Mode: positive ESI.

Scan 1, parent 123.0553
* 123.0550 -> 100 C6H7N2O+ precursor
* 80.0498 -> 86 C5H6N+ (loss of HNCO)
* 96.0443 -> 21 C5H6NO+ (loss of HCN)
* 78.0339 -> 8 C5H4N+ (loss of CH3NO)
Assignment: C6H6N2O, seen as [M+H]+; assigned to Nicotinamide, NC(=O)c1cccnc1. Likely class: Pyridines and derivatives. Estimated probability 0.90. It comes off at 0.3 min.
Ranked candidates for C6H6N2O [M+H]+: 90% Nicotinamide, NC(=O)c1cccnc1 | 10% something else

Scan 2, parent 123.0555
* 123.0554 -> 100 C6H7N2O+ precursor
* 80.0495 -> 69 C5H6N+ (loss of HNCO)
* 96.0448 -> 14 C5H6NO+ (loss of HCN)
* 78.0342 -> 8 C5H4N+ (loss of CH3NO)
* 106.0292 -> 5 C6H4NO+ (loss of NH3)
* 105.0484 -> 4
* 105.0712 -> 2
Assignment: C6H6N2O, seen as [M+H]+; assigned to Nicotinamide, NC(=O)c1cccnc1. Likely class: Pyridines and derivatives. Estimated probability 0.90. It comes off at 1.3 min.
Ranked candidates for C6H6N2O [M+H]+: 90% Nicotinamide, NC(=O)c1cccnc1 | 10% something else

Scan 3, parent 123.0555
* 123.0555 -> 100 C6H7N2O+ precursor
* 80.0495 -> 88 C5H6N+ (loss of HNCO)
* 96.0443 -> 22 C5H6NO+ (loss of HCN)
* 78.0338 -> 10 C5H4N+ (loss of CH3NO)
* 106.0288 -> 4 C6H4NO+ (loss of NH3)
* 81.0514 -> 2
Assignment: C6H6N2O, seen as [M+H]+; assigned to Nicotinamide, NC(=O)c1cccnc1. Likely class: Pyridines and derivatives. Estimated probability 0.91. It comes off at 0.4 min.
Ranked candidates for C6H6N2O [M+H]+: 91% Nicotinamide, NC(=O)c1cccnc1 | 9% something else

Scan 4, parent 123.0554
* 123.0549 -> 100 C6H7N2O+ precursor
* 80.0492 -> 68 C5H6N+ (loss of HNCO)
* 96.0443 -> 18 C5H6NO+ (loss of HCN)
* 78.0339 -> 16 C5H4N+ (loss of CH3NO)
* 86.9930 -> 3
* 81.0552 -> 3
Assignment: C6H6N2O, seen as [M+H]+; assigned to Nicotinamide, NC(=O)c1cccnc1. Likely class: Pyridines and derivatives. Estimated probability 0.90. It comes off at 1.5 min.
Ranked candidates for C6H6N2O [M+H]+: 90% Nicotinamide, NC(=O)c1cccnc1 | 10% something else

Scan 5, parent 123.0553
* 123.0551 -> 100 C6H7N2O+ precursor
* 80.0488 -> 92 C5H6N+ (loss of HNCO)
* 96.0439 -> 25 C5H6NO+ (loss of HCN)
* 78.0325 -> 13
* 79.0424 -> 2
Assignment: C6H6N2O, seen as [M+H]+; assigned to Nicotinamide, NC(=O)c1cccnc1. Likely class: Pyridines and derivatives. Estimated probability 0.90. It comes off at 1.4 min.
Ranked candidates for C6H6N2O [M+H]+: 90% Nicotinamide, NC(=O)c1cccnc1 | 10% something else

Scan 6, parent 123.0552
* 123.0551 -> 100 C6H7N2O+ precursor
* 80.0491 -> 64 C5H6N+ (loss of HNCO)
* 96.0439 -> 26 C5H6NO+ (loss of HCN)
* 81.0530 -> 4
* 78.0338 -> 3 C5H4N+ (loss of CH3NO)
* 106.0298 -> 2
* 79.0395 -> 2
Assignment: C6H6N2O, seen as [M+H]+; assigned to Nicotinamide, NC(=O)c1cccnc1. Likely class: Pyridines and derivatives. Estimated probability 0.90. It comes off at 1.1 min.
Ranked candidates for C6H6N2O [M+H]+: 90% Nicotinamide, NC(=O)c1cccnc1 | 10% something else

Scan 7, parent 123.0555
* 123.0551 -> 100 C6H7N2O+ precursor
* 80.0497 -> 80 C5H6N+ (loss of HNCO)
* 96.0441 -> 22 C5H6NO+ (loss of HCN)
* 78.0356 -> 8
* 81.0533 -> 2
* 106.0296 -> 2
Assignment: C6H6N2O, seen as [M+H]+; assigned to Nicotinamide, NC(=O)c1cccnc1. Likely class: Pyridines and derivatives. Estimated probability 0.90. It comes off at 1.2 min.
Ranked candidates for C6H6N2O [M+H]+: 90% Nicotinamide, NC(=O)c1cccnc1 | 10% something else

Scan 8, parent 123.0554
* 123.0552 -> 100 C6H7N2O+ precursor
* 80.0500 -> 82 C5H6N+ (loss of HNCO)
* 96.0435 -> 22 C5H6NO+ (loss of HCN)
* 78.0333 -> 20 C5H4N+ (loss of CH3NO)
* 81.0542 -> 2
Assignment: C6H6N2O, seen as [M+H]+; assigned to Nicotinamide, NC(=O)c1cccnc1. Likely class: Pyridines and derivatives. Estimated probability 0.91. It comes off at 1.3 min.
Ranked candidates for C6H6N2O [M+H]+: 91% Nicotinamide, NC(=O)c1cccnc1 | 9% something else

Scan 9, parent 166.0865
* 120.0812 -> 100 C8H10N+ phenylalanine immonium
* 103.0546 -> 33 C8H7+ (loss of CH5NO2)
* 84.9603 -> 11
* 105.0447 -> 5
* 79.0537 -> 5 C6H7+ (loss of C3H5NO2)
* 102.9701 -> 5
* 93.0710 -> 4
* 121.0841 -> 4
* 91.0532 -> 2
* 107.0517 -> 2
Assignment: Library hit: Phenylalanine; C9H11NO2; [M+H]+; NC(Cc1ccccc1)C(=O)O. Class: Organic acids and derivatives > Carboxylic acids and derivatives. It comes off at 0.9 min.

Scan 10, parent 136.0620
* 136.0622 -> 100 C5H6N5+ precursor
* 119.0355 -> 64 C5H3N4+ (loss of NH3)
* 94.0397 -> 10 C4H4N3+ (loss of CH2N2)
* 92.0240 -> 8 C4H2N3+ (loss of CH4N2)
* 110.0351 -> 7
* 109.0523 -> 3
* 82.0392 -> 3 C3H4N3+ (loss of C2H2N2)
* 83.0242 -> 2
* 90.9467 -> 1
* 128.0449 -> 1
Assignment: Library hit: Adenine; C5H5N5; [M+H]+; Nc1ncnc2[nH]cnc12. Belongs to Organoheterocyclic compounds > Imidazopyrimidines. It comes off at 0.7 min.

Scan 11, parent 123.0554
* 123.0551 -> 100 C6H7N2O+ precursor
* 80.0499 -> 49 C5H6N+ (loss of HNCO)
* 96.0450 -> 20 C5H6NO+ (loss of HCN)
* 78.0331 -> 8 C5H4N+ (loss of CH3NO)
* 106.0279 -> 2 C6H4NO+ (loss of NH3)
Assignment: C6H6N2O, seen as [M+H]+; assigned to Nicotinamide, NC(=O)c1cccnc1. Likely class: Pyridines and derivatives. Estimated probability 0.90. It comes off at 1.4 min.
Ranked candidates for C6H6N2O [M+H]+: 90% Nicotinamide, NC(=O)c1cccnc1 | 10% something else

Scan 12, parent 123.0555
* 123.0557 -> 100 C6H7N2O+ precursor
* 80.0493 -> 91 C5H6N+ (loss of HNCO)
* 96.0442 -> 18 C5H6NO+ (loss of HCN)
* 78.0326 -> 9
* 106.0299 -> 4
* 95.0561 -> 2
* 81.0556 -> 2
Assignment: C6H6N2O, seen as [M+H]+; assigned to Nicotinamide, NC(=O)c1cccnc1. Likely class: Pyridines and derivatives. Estimated probability 0.90. It comes off at 0.4 min.
Ranked candidates for C6H6N2O [M+H]+: 90% Nicotinamide, NC(=O)c1cccnc1 | 10% something else

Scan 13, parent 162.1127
* 162.1127 -> 100 C7H16NO3+ precursor
* 103.0388 -> 44 C4H7O3+ (loss of C3H9N)
* 102.0922 -> 34 C5H12NO+ (loss of C2H4O2)
* 85.0281 -> 30 C4H5O2+ (loss of C3H11NO)
* 121.0411 -> 2
* 84.0472 -> 2
* 95.0205 -> 2
* 103.0933 -> 1
* 133.0810 -> 1
* 84.9646 -> 1
* 100.1122 -> 1
* 133.0370 -> 1
* 105.0018 -> 1
* 86.0147 -> 1
Assignment: Composition C7H16NO3+; not identified further. Estimated probability 1.00. It comes off at 0.3 min.

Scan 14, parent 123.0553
* 123.0549 -> 100 C6H7N2O+ precursor
* 80.0497 -> 71 C5H6N+ (loss of HNCO)
* 96.0438 -> 11 C5H6NO+ (loss of HCN)
* 78.0344 -> 6 C5H4N+ (loss of CH3NO)
* 79.0434 -> 2
Assignment: C6H6N2O, seen as [M+H]+; assigned to Nicotinamide, NC(=O)c1cccnc1. Likely class: Pyridines and derivatives. Estimated probability 0.90. It comes off at 1.4 min.
Ranked candidates for C6H6N2O [M+H]+: 90% Nicotinamide, NC(=O)c1cccnc1 | 10% something else

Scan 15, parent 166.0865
* 120.0808 -> 100 C8H10N+ phenylalanine immonium
* 103.0546 -> 46 C8H7+ (loss of CH5NO2)
* 84.9604 -> 14
* 79.0546 -> 10 C6H7+ (loss of C3H5NO2)
* 93.0685 -> 8
* 121.0849 -> 7
* 91.0541 -> 5 C7H7+ benzyl/tropylium
* 95.0493 -> 3 C6H7O+ (loss of C3H5NO)
* 105.0396 -> 2
* 102.9636 -> 2
Assignment: [M+H]+, C9H11NO2, c1ccccc1CC(N)C(=O)O, Phenylalanine [level 2]. Class: Carboxylic acids and derivatives. It comes off at 0.8 min.

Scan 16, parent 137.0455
* 137.0456 -> 100 C5H5N4O+ precursor
* 119.0357 -> 14 C5H3N4+ (loss of H2O)
* 110.0346 -> 14 C4H4N3O+ (loss of HCN)
* 82.0403 -> 11 C3H4N3+ (loss of C2HNO)
* 108.9610 -> 8
* 92.0212 -> 7
* 90.9480 -> 6
* 118.9346 -> 5
* 128.0412 -> 5
Assignment: Ion C5H5N4O+, likely [M+H]+ of C5H4N4O; structure open. Estimated probability 0.92. It comes off at 0.8 min.
Ranked candidates for C5H4N4O [M+H]+: 24% Hypoxanthine, Oc1ncnc2nc[nH]c12 | 11% Allopurinol, Oc1ncnc2n[nH]cc12 | 6% 1H-imidazo[4,5-d][1,2,6]oxadiazepine, C1=NOC=Nc2nc[nH]c21 | 5% 3H-[1,2,4]triazolo[1,5-c]pyrimidin-7-one, O=c1cc2nc[nH]n2cn1 | 4% 2-Hydroxypurine, O=c1ncc2[nH]cnc2[nH]1 | 50% something else

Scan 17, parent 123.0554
* 123.0554 -> 100 C6H7N2O+ precursor
* 80.0491 -> 38 C5H6N+ (loss of HNCO)
* 96.0464 -> 11
* 78.0347 -> 9 C5H4N+ (loss of CH3NO)
* 95.0459 -> 2
* 106.0275 -> 2
* 79.0400 -> 1
Assignment: C6H6N2O, seen as [M+H]+; assigned to Nicotinamide, NC(=O)c1cccnc1. Likely class: Pyridines and derivatives. Estimated probability 0.90. It comes off at 1.5 min.
Ranked candidates for C6H6N2O [M+H]+: 90% Nicotinamide, NC(=O)c1cccnc1 | 10% something else

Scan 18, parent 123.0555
* 123.0554 -> 100 C6H7N2O+ precursor
* 80.0502 -> 59 C5H6N+ (loss of HNCO)
* 96.0445 -> 26 C5H6NO+ (loss of HCN)
* 78.0349 -> 13
* 106.0284 -> 4 C6H4NO+ (loss of NH3)
* 81.0561 -> 4
* 95.0488 -> 2
Assignment: C6H6N2O, seen as [M+H]+; assigned to Nicotinamide, NC(=O)c1cccnc1. Likely class: Pyridines and derivatives. Estimated probability 0.91. It comes off at 1.5 min.
Ranked candidates for C6H6N2O [M+H]+: 91% Nicotinamide, NC(=O)c1cccnc1 | 9% something else

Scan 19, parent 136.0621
* 136.0616 -> 100 C5H6N5+ precursor
* 119.0358 -> 50 C5H3N4+ (loss of NH3)
* 94.0403 -> 14 C4H4N3+ (loss of CH2N2)
* 110.0352 -> 8
* 109.0496 -> 6
* 92.0234 -> 5 C4H2N3+ (loss of CH4N2)
* 82.0371 -> 3
* 83.0241 -> 2
* 107.9537 -> 2
* 77.0109 -> 1
* 100.9450 -> 1
* 89.9375 -> 1
Assignment: [M+H]+, C5H5N5, Nc1ncnc2[nH]cnc12, Adenine [level 2]. Compound class: Organoheterocyclic compounds / Imidazopyrimidines. It comes off at 0.6 min.

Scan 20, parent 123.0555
* 123.0556 -> 100 C6H7N2O+ precursor
* 80.0492 -> 54 C5H6N+ (loss of HNCO)
* 78.0340 -> 14 C5H4N+ (loss of CH3NO)
* 96.0440 -> 12 C5H6NO+ (loss of HCN)
* 79.0411 -> 4
* 105.0447 -> 4 C6H5N2+ (loss of H2O)
* 106.0322 -> 3
* 105.9309 -> 2
* 95.0500 -> 2
Assignment: C6H6N2O, seen as [M+H]+; assigned to Nicotinamide, NC(=O)c1cccnc1. Likely class: Pyridines and derivatives. Estimated probability 0.90. It comes off at 1.5 min.
Ranked candidates for C6H6N2O [M+H]+: 90% Nicotinamide, NC(=O)c1cccnc1 | 10% something else

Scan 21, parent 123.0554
* 123.0563 -> 100 C6H7N2O+ precursor
* 80.0498 -> 83 C5H6N+ (loss of HNCO)
* 96.0447 -> 30 C5H6NO+ (loss of HCN)
* 78.0335 -> 15 C5H4N+ (loss of CH3NO)
* 81.0506 -> 3
* 106.0249 -> 3
* 105.0419 -> 2
* 95.9501 -> 2
* 104.9456 -> 2
* 80.1101 -> 2
Assignment: C6H6N2O, seen as [M+H]+; assigned to Nicotinamide, NC(=O)c1cccnc1. Likely class: Pyridines and derivatives. Estimated probability 0.90. It comes off at 0.8 min.
Ranked candidates for C6H6N2O [M+H]+: 90% Nicotinamide, NC(=O)c1cccnc1 | 10% something else

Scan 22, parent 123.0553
* 123.0560 -> 100 C6H7N2O+ precursor
* 80.0493 -> 89 C5H6N+ (loss of HNCO)
* 96.0433 -> 26
* 81.0510 -> 12
* 78.0334 -> 10 C5H4N+ (loss of CH3NO)
* 95.0622 -> 4
* 105.0454 -> 4
* 77.0358 -> 3
* 79.0384 -> 3
* 79.9760 -> 3
* 106.0286 -> 2 C6H4NO+ (loss of NH3)
Assignment: Level 2: Nicotinamide | C6H6N2O | [M+H]+ | N=C(O)c1cccnc1 The spectrum does not separate it from Isonicotinamide (NC(=O)c1ccncc1). Compound class: Pyridines and derivatives. It comes off at 1.0 min.

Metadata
MS platform: maXis
Preparation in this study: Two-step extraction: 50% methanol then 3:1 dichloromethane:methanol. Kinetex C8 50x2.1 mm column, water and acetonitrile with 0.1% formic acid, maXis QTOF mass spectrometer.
Study design: Mice were infected with Trypanosoma cruzi strains and hearts were sampled during acute and chronic infection alongside uninfected age-matched controls. Hearts were divided into sections from base to apex and extracted with aqueous and organic solvents to map metabolite changes in Chagas disease.
Sample metadata: run type: pooled QC
Project: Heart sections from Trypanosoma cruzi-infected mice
